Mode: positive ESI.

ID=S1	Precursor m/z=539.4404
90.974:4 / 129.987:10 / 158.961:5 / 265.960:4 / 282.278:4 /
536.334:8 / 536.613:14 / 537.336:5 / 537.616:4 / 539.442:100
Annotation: No confident match or formula. Elutes at 640 s.

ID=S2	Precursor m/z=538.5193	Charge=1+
90.978:1 / 95.087:2 / 129.987:2 / 236.237:1 / 252.267:12 /
253.270:3 / 256.263:2 / 264.268:100 C18H34N+ / 265.271:19 / 266.272:1 /
282.279:19 C18H36NO+ / 283.283:5 / 520.507:3 / 536.330:3 / 536.601:2
Annotation: Fragments are those of a ceramide. Mass fits Cer 18:1;O2/16:0, C34H67NO3, as [M+H]+. Elutes at 647 s.

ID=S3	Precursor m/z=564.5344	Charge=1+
90.977:5 / 95.088:1 / 121.103:1 / 158.965:8 / 226.951:16 /
252.268:13 C17H34N+ / 253.270:3 / 262.253:1 / 264.268:100 C18H34N+ / 265.270:17 /
266.271:3 / 282.278:19 C18H36NO+ / 283.283:5 / 516.509:1 / 528.513:2 /
546.526:6 C36H68NO2+ / 547.529:3 / 561.504:2 / 562.507:2
Annotation: Level 3: Cer 18:1;O2/18:1 | C36H69NO3 | [M+H]+. Elutes at 651 s.

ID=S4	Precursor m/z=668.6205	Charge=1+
90.979:1 / 158.962:2 / 226.953:3 / 283.263:100 C18H35O2+ / 284.267:18 /
285.268:2 / 311.294:97 C20H39O2+ / 312.297:23 / 313.300:2 / 668.619:46 C41H82NO5+ (precursor)
Annotation: Best ion formula, uncertain: C41H82NO5+. Elutes at 669 s.

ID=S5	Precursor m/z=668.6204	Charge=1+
158.965:2 / 226.951:5 / 283.190:2 / 283.262:100 C18H35O2+ / 284.266:20 /
285.266:2 / 297.279:1 / 311.294:95 C20H39O2+ / 312.297:19 / 313.303:2 /
668.620:43 C41H82NO5+ (precursor)
Annotation: Best ion formula, uncertain: C41H82NO5+. Elutes at 670 s.

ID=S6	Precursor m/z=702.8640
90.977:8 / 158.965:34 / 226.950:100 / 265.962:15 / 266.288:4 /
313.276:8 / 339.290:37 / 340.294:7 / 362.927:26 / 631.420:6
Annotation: Unassigned. Elutes at 671 s.

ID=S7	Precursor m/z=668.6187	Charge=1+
158.964:2 / 226.951:6 / 283.262:100 C18H35O2+ / 284.265:22 / 285.271:2 /
297.281:1 / 311.294:98 C20H39O2+ / 312.297:22 / 313.300:3 / 668.620:44 C41H82NO5+ (precursor)
Annotation: Best ion formula, uncertain: C41H82NO5+. Elutes at 701 s.

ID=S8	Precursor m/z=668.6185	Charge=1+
158.964:2 / 226.951:5 / 283.262:99 C18H35O2+ / 284.266:20 / 285.269:2 /
311.294:100 C20H39O2+ / 312.298:19 / 313.303:3 / 668.620:40 C41H82NO5+ (precursor)
Annotation: Best ion formula, uncertain: C41H82NO5+. Elutes at 703 s.

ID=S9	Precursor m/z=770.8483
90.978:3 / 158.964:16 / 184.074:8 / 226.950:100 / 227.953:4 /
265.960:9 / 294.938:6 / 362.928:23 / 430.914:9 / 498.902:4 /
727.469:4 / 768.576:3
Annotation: No annotation. Elutes at 716 s.

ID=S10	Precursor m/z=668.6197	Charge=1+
90.977:4 / 226.948:4 / 283.262:100 C18H35O2+ / 284.266:22 / 297.276:3 /
311.294:98 C20H39O2+ / 312.299:23 / 622.018:3 / 668.618:38 C41H82NO5+ (precursor)
Annotation: Best ion formula, uncertain: C41H82NO5+. Elutes at 735 s.

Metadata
Organism: Mus musculus
Instrument: impact
Preparation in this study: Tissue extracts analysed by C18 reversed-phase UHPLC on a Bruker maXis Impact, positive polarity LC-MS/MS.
Sample: method: C18 RP-UHPLC positive maXis Impact; material: vagina
